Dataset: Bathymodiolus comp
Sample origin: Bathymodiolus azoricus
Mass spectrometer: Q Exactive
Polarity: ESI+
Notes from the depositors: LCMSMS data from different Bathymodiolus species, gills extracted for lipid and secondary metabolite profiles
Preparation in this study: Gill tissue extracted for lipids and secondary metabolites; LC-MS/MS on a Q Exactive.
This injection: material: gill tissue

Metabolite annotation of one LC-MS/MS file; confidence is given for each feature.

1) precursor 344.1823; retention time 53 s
strong (>30%): 229.1546 [C11H21N2O3+] 201.1234 [C9H17N2O3+] 116.0709 [C5H10NO2+] 70.0658 [C4H8N+]
medium (5-30%): 326.1323 284.1078 282.2425 264.9974 231.0975 [C9H15N2O5+] 230.1582 213.0876 [C9H13N2O4+] 197.1014 185.0922 [C8H13N2O3+] 183.1491 [C10H19N2O+] 179.0905 169.1337 [C9H17N2O+] 148.0603 [C5H10NO4+] 129.1023 [C6H13N2O+] 110.0716 [C5H8N3+] 86.0969 [C5H12N+] 84.0813 [C5H10N+] 72.0814 [C4H10N+]
Call: Ion C15H26N3O6+, likely [M+H]+ of C15H25N3O6; structure open. Estimated probability 0.92.

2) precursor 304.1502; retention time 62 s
strong (>30%): 242.2388 201.1233 [C9H17N2O3+] 187.1075 [C8H15N2O3+] 175.1193 143.1179 [C7H15N2O+] 129.1023 [C6H13N2O+] 86.0969 [C5H12N+] 84.0813 [C5H10N+] 72.0814 [C4H10N+] 70.0658 [C4H8N+] 59.0611 [C2H7N2+]
medium (5-30%): 287.1340 241.2358 183.1126 [C9H15N2O2+] 133.0609 [C4H9N2O3+] 130.0499 [C5H8NO3+] 118.0864 [C5H12NO2+] 116.0709 [C5H10NO2+] 102.0552 [C4H8NO2+] 88.0398 [C3H6NO2+] 84.0448 [C4H6NO+] 60.0564
Call: Ion C12H22N3O6+, likely [M+H]+ of C12H21N3O6; structure open. Estimated probability 1.00.

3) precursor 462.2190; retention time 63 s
strong (>30%): 281.9880 173.0920 [C7H13N2O3+] 129.1022 [C6H13N2O+] 86.0969 [C5H12N+] 84.0812 [C5H10N+]
medium (5-30%): 373.1706 302.1342 263.9788 262.1394 239.1024 201.0864 [C6H11N5O3+•] 199.1078 [C9H15N2O3+] 148.0604 [C5H10NO4+] 147.1127 [C6H15N2O2+] 133.0606 [C4H9N2O3+] 128.0706 [C6H10NO2+] 120.0809 [C8H10N+] 118.0865 [C5H12NO2+] 116.0709 [C5H10NO2+] 98.9846 72.0814 [C4H10N+] 70.0657 [C4H8N+]
Call: Ion C18H32N5O9+, likely [M+H]+ of C18H31N5O9; structure open. Estimated probability 0.95.
Candidates for C18H31N5O9 [M+H]+, with the chance of each: Ala-gamma-Glu-meso-Dap-Ala, CC(N)C(=O)NC(CCC(=O)NC(CCCC(N)C(=O)O)C(=O)NC(C)C(=O)O)C(=O)O: 0.30; other: 0.70

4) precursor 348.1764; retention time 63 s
strong (>30%): 201.1232 [C9H17N2O3+] 173.1284 [C8H17N2O2+] 136.0617 [C4H10NO4+] 133.0607 [C4H9N2O3+] 129.1023 [C6H13N2O+] 86.0969 [C5H12N+] 84.0813 [C5H10N+] 70.0658 [C4H8N+]
medium (5-30%): 313.0110 285.0168 258.0299 217.0819 [C8H13N2O5+] 189.0869 [C7H13N2O4+] 187.1442 [C9H19N2O2+] 183.1126 [C9H15N2O2+] 148.0603 [C5H10NO4+] 120.0656 [C4H10NO3+] 118.0865 [C5H12NO2+] 102.0552 [C4H8NO2+] 84.0448 [C4H6NO+] 74.0606 [C3H8NO+] 72.0814 [C4H10N+]
Call: Ion C14H26N3O7+, likely [M+H]+ of C14H25N3O7; structure open. Estimated probability 0.99.

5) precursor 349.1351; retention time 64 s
strong (>30%): 313.0108 285.0168 217.0816 [C8H13N2O5+] 201.1232 [C9H17N2O3+] 189.0869 [C7H13N2O4+] 173.1282 [C8H17N2O2+] 171.0761 [C7H11N2O3+] 136.0616 [C4H10NO4+] 133.0607 [C4H9N2O3+] 129.1022 [C6H13N2O+] 120.0656 [C4H10NO3+] 118.0865 [C5H12NO2+] 102.0552 [C4H8NO2+] 86.0969 [C5H12N+] 84.0812 [C5H10N+] 74.0606 [C3H8NO+] 72.0814 [C4H10N+] 70.0657 [C4H8N+]
medium (5-30%): 148.0603 [C5H10NO4+] 130.0497 [C5H8NO3+] 88.0398 [C3H6NO2+] 84.0448 [C4H6NO+]
Call: Ion C12H21N4O8+, likely [M+H]+ of C12H20N4O8; structure open. Estimated probability 0.99.

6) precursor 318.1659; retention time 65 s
strong (>30%): 201.1232 [C9H17N2O3+] 159.0763 [C6H11N2O3+] 133.0607 [C4H9N2O3+] 129.1022 [C6H13N2O+] 86.0969 [C5H12N+] 84.0813 [C5H10N+] 70.0658 [C4H8N+]
medium (5-30%): 256.2271 222.0279 204.0174 189.1235 [C8H17N2O3+] 187.0713 [C7H11N2O4+] 183.1126 [C9H15N2O2+] 143.1179 [C7H15N2O+] 141.0657 [C6H9N2O2+] 130.0500 [C5H8NO3+] 118.0862 [C5H12NO2+] 116.0707 [C5H10NO2+] 88.0397 [C3H6NO2+] 87.0558 [C3H7N2O+] 84.0449 [C4H6NO+] 72.0814 [C4H10N+]
Call: Ion C13H24N3O6+, likely [M+H]+ of C13H23N3O6; structure open. Estimated probability 0.98.

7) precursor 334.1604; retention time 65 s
strong (>30%): 201.1234 [C9H17N2O3+] 188.0706 [C11H10NO2+]
medium (5-30%): 205.0972 [C11H13N2O2+] 202.0647 187.1073 [C8H15N2O3+] 187.0724 [C7H11N2O4+] 173.1284 [C8H17N2O2+] 159.1121 159.0916 [C10H11N2+] 148.0602 [C5H10NO4+] 133.0608 [C4H9N2O3+] 130.0500 [C5H8NO3+] 129.1023 [C6H13N2O+] 116.0709 [C5H10NO2+] 102.0553 [C4H8NO2+] 101.0172 86.0970 [C5H12N+] 84.0813 [C5H10N+] 84.0449 [C4H6NO+] 72.0814 [C4H10N+] 70.0658 [C4H8N+] 60.0451 [C2H6NO+]
Call: Ion C13H24N3O7+, likely [M+H]+ of C13H23N3O7; structure open. Estimated probability 0.98.

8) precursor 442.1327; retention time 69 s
strong (>30%): 202.0644 [C7H12N3O2S+] 197.0855 127.0325 [C5H7N2S+] 59.0611 [C2H7N2+]
medium (5-30%): 340.0892 241.0751 200.0486 [C7H10N3O2S+] 198.0928 168.0768 [C7H10N3O2+] 166.0433 [C7H8N3S+] 156.0588 [C6H10N3S+] 140.0403 [C6H8N2S+•] 139.0322 [C6H7N2S+] 129.1023 [C6H13N2O+] 117.0911 [C6H13O2+] 86.0969 [C5H12N+] 71.0609 [C3H7N2+] 70.0657 [C4H8N+] 59.0499 [C3H7O+]
weak (<5%): 148.0601 [C5H10NO4+] 141.0479 [C6H9N2S+] 84.0812 [C5H10N+]
Call: Composition C16H24N7O4S2+; not identified further. Another ion of the same compound would help confirm this. Estimated probability 0.92.

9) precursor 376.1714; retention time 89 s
strong (>30%): 244.0928 [C9H14N3O5+] 217.0819 [C8H13N2O5+] 201.1233 [C9H17N2O3+] 148.0605 [C5H10NO4+] 129.1023 [C6H13N2O+] 112.0507 [C4H6N3O+] 86.0969 [C5H12N+] 84.0813 [C5H10N+] 70.0658 [C4H8N+]
medium (5-30%): 215.1392 [C10H19N2O3+] 197.1281 [C10H17N2O2+] 183.1126 [C9H15N2O2+] 147.1130 [C6H15N2O2+] 134.0448 [C4H8NO4+] 133.0608 [C4H9N2O3+] 130.0500 [C5H8NO3+] 127.0323 102.0552 [C4H8NO2+] 88.0398 [C3H6NO2+] 84.0448 [C4H6NO+] 72.0815 [C4H10N+] 59.0611 [C2H7N2+]
Call: Ion C15H26N3O8+, likely [M+H]+ of C15H25N3O8; structure open. Estimated probability 0.98.

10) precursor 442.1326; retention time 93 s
strong (>30%): 202.0646 [C7H12N3O2S+] 197.0854 127.0325 [C5H7N2S+] 117.0912 [C6H13O2+] 59.0611 [C2H7N2+] 59.0499 [C3H7O+]
medium (5-30%): 253.0928 [C10H21O3S2+] 241.0762 [C9H13N4O2S+] 200.0485 [C7H10N3O2S+] 166.0435 [C7H8N3S+] 156.0587 [C6H10N3S+] 149.1325 [C11H17+] 148.0605 [C5H10NO4+] 140.0403 139.0323 [C6H7N2S+] 136.0757 [C8H10NO+] 129.1022 [C6H13N2O+] 110.0714 [C5H8N3+] 86.0969 [C5H12N+] 84.0812 [C5H10N+] 72.0813 [C4H10N+] 70.0658 [C4H8N+]
Call: Composition C16H24N7O4S2+; not identified further. Another ion of the same compound would help confirm this. Estimated probability 0.91.

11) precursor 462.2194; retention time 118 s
strong (>30%): 173.0921 [C7H13N2O3+] 86.0968 [C5H12N+]
medium (5-30%): 373.1720 [C15H25N4O7+ (loss of C3H7NO2)] 359.0288 302.1351 [C12H20N3O6+] 281.9890 262.1398 [C10H20N3O5+] 239.1029 [C11H15N2O4+] 201.0873 [C8H13N2O4+] 199.1074 184.0599 148.0603 [C5H10NO4+] 134.0450 [C4H8NO4+] 133.0608 [C4H9N2O3+] 129.1022 [C6H13N2O+] 128.0705 [C6H10NO2+] 127.0327 98.9842 88.0398 [C3H6NO2+] 84.0813 [C5H10N+] 72.0813 [C4H10N+] 70.0658 [C4H8N+]
Call: Ion C18H32N5O9+, likely [M+H]+ of C18H31N5O9; structure open. Estimated probability 0.93.
Candidates for C18H31N5O9 [M+H]+, with the chance of each: Ala-gamma-Glu-meso-Dap-Ala, CC(N)C(=O)NC(CCC(=O)NC(CCCC(N)C(=O)O)C(=O)NC(C)C(=O)O)C(=O)O: 0.49; other: 0.51

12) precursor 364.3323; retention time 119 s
strong (>30%): 364.3319 [precursor] 347.3057 [C22H39N2O+ (loss of NH3)] 276.2320 [C18H30NO+ (loss of C4H12N2)] 72.0814 [C4H10N+]
medium (5-30%): 335.9035 293.2580 277.2361 270.8763 266.2475 151.1119 [C10H15O+] 129.1023 [C6H13N2O+] 109.1017 [C8H13+] 102.0554 86.0971 [C5H12N+] 84.0813 [C5H10N+] 70.0658 [C4H8N+]
weak (<5%): 267.2523 261.9470 129.1390 112.1125 101.0604 84.0450
Call: Ion C22H42N3O+, likely [M+H]+ of C22H41N3O; structure open. Estimated probability 0.96.
Candidates for C22H41N3O [M+H]+, with the chance of each: CC(C)=CCCC(C)=CCCC(C)=CC(=O)NCCCNCCCCN (in silico): 0.10; CC(C)=CCCC(C)=CCCC(C)=CC(=O)NCCCCNCCCN (in silico): 0.04; other: 0.86

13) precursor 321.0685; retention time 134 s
strong (>30%): 321.0677 [precursor] 234.0362 202.0644 [C7H12N3O2S+] 127.0325 [C5H7N2S+]
medium (5-30%): 306.8634 292.8372 262.8750 254.8833 200.0485 [C7H10N3O2S+] 191.1025 [C7H15N2O4+] 176.0380 [C6H10NO3S+] 173.0929 [C7H13N2O3+] 168.0766 [C7H10N3O2+] 130.0502 [C5H8NO3+] 129.1025 [C6H13N2O+] 128.0707 [C6H10NO2+] 110.0716 [C5H8N3+] 86.0971 [C5H12N+] 84.0812 [C5H10N+] 84.0449 [C4H6NO+] 70.0657 [C4H8N+] 59.0611 [C2H7N2+]
Call: Ion C10H17N4O4S2+, likely [M+H]+ of C10H16N4O4S2; structure open. Likely class: Carboxylic acids and derivatives. Estimated probability 0.90.
Candidates for C10H16N4O4S2 [M+H]+, with the chance of each: Cn1cnc(SSCC(N)C(=O)O)c1CC(N)C(=O)O (in silico): 0.10; other: 0.90

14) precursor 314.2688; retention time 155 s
strong (>30%): 278.2477 [C18H32NO+ (loss of 2 H2O)] 227.0493
medium (5-30%): 300.8687 279.2509 260.2372 [C18H30N+ (loss of 3 H2O)] 256.8789 254.2112 [C15H28NO2+ (loss of C3H8O)] 248.2371 [C17H30N+ (loss of CH6O3)] 218.0439 197.0391 170.0336 161.0282 135.1169 [C10H15+] 121.1014 [C9H13+] 109.1014 [C8H13+] 95.0860 [C7H11+] 86.0605 [C4H8NO+] 84.0449 [C4H6NO+] 81.0704 [C6H9+] 67.0549 [C5H7+] 60.0452 [C2H6NO+] 56.0502 [C3H6N+]
Call: Ion C18H36NO3+, likely [M+H]+ of C18H35NO3; structure open. Estimated probability 0.90.

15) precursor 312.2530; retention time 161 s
strong (>30%): 276.2321 [C18H30NO+ (loss of 2 H2O)] 264.2321 [C17H30NO+ (loss of CH4O2)] 119.0857 [C9H11+]
medium (5-30%): 298.8713 294.2426 [C18H32NO2+ (loss of H2O)] 277.2359 258.2215 [C18H28N+ (loss of 3 H2O)] 254.8819 241.1955 [C18H25+ (loss of H9NO3)] 221.1899 [C15H25O+ (loss of C3H9NO2)] 171.1167 [C13H15+] 136.1121 [C9H14N+] 133.1013 [C10H13+] 125.0963 [C8H13O+] 124.1121 [C8H14N+] 107.0859 [C8H11+] 95.0859 [C7H11+] 93.0704 [C7H9+] 91.0546 [C7H7+] 81.0704 [C6H9+] 79.0549 [C6H7+] 70.0658 [C4H8N+]
Call: Composition C18H34NO3+; not identified further. Estimated probability 0.99.

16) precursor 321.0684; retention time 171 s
strong (>30%): 321.0672 [precursor] 292.8374 234.0365 [C7H12N3O2S2+ (loss of C3H5NO2)] 202.0646 [C7H12N3O2S+] 128.0706 [C6H10NO2+] 127.0325 [C5H7N2S+]
medium (5-30%): 306.8638 262.8730 254.8821 200.0490 [C7H10N3O2S+] 191.1028 [C7H15N2O4+] 185.9739 173.0926 [C7H13N2O3+] 168.0771 [C7H10N3O2+] 130.0499 [C5H8NO3+] 98.9847 86.0970 [C5H12N+] 84.0813 [C5H10N+] 84.0450 [C4H6NO+] 72.0815 [C4H10N+] 70.0659 [C4H8N+] 59.0499 [C3H7O+]
Call: Ion C10H17N4O4S2+, likely [M+H]+ of C10H16N4O4S2; structure open. Estimated probability 0.90.
Candidates for C10H16N4O4S2 [M+H]+, with the chance of each: Cn1cnc(SSCC(N)C(=O)O)c1CC(N)C(=O)O (in silico): 0.10; other: 0.90

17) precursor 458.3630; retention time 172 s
strong (>30%): 440.3525 [C29H46NO2+ (loss of H2O)]
medium (5-30%): 458.3647 [precursor] 441.3552 408.3261 [C28H42NO+ (loss of CH6O2)] 134.0452 129.1026 86.0969 [C5H12N+] 70.0658 [C4H8N+]
weak (<5%): 422.3449 409.3289 364.7783 263.8814 245.0114 227.9041 186.1248 149.1326 136.0756 89.0603 84.0813 84.0450 72.0814 59.0499
Call: Best ion formula, uncertain: C29H48NO3+. Estimated probability 0.73.

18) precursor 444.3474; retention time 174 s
strong (>30%): 426.3364 [C28H44NO2+ (loss of H2O)]
medium (5-30%): 444.3472 [precursor] 427.3401 408.3261 [C28H42NO+ (loss of 2 H2O)] 359.0281 167.0552 91.0578
weak (<5%): 345.1880 342.9981 341.0182 328.2636 324.9841 225.0430 149.0447 129.1024 86.0967 73.0473 70.0656 59.0497
Call: Composition C28H46NO3+; not identified further. Estimated probability 0.91.

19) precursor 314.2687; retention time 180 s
strong (>30%): 278.2477 [C18H32NO+ (loss of 2 H2O)] 60.0452 [C2H6NO+]
medium (5-30%): 300.8688 296.2581 [C18H34NO2+ (loss of H2O)] 260.2374 [C18H30N+ (loss of 3 H2O)] 256.8789 227.0493 218.0439 161.0284 135.1168 [C10H15+] 133.1013 [C10H13+] 131.0856 [C10H11+] 121.1014 [C9H13+] 119.0858 [C9H11+] 109.1014 [C8H13+] 107.0858 [C8H11+] 95.0859 [C7H11+] 93.0703 [C7H9+] 86.0605 [C4H8NO+] 81.0705 [C6H9+] 67.0549 [C5H7+] 56.0503 [C3H6N+]
Call: Ion C18H36NO3+, likely [M+H]+ of C18H35NO3; structure open. Estimated probability 0.90.

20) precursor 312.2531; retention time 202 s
strong (>30%): 298.8715 294.2425 [C18H32NO2+ (loss of H2O)] 276.2322 [C18H30NO+ (loss of 2 H2O)] 254.8819 221.1901 [C15H25O+ (loss of C3H9NO2)] 139.1118 [C9H15O+] 122.0966 [C8H12N+] 105.0703 [C8H9+]
medium (5-30%): 312.2541 [precursor] 299.0617 280.8611 268.2639 [C17H34NO+ (loss of CO2)] 267.1338 264.2315 246.2224 [C17H28N+ (loss of CH6O3)] 236.8715 231.9810 95.0860 [C7H11+] 93.0705 [C7H9+] 81.0707 [C6H9+] 69.0705 [C5H9+] 67.0548 [C5H7+]
Call: Composition C18H34NO3+; not identified further. Estimated probability 0.97.
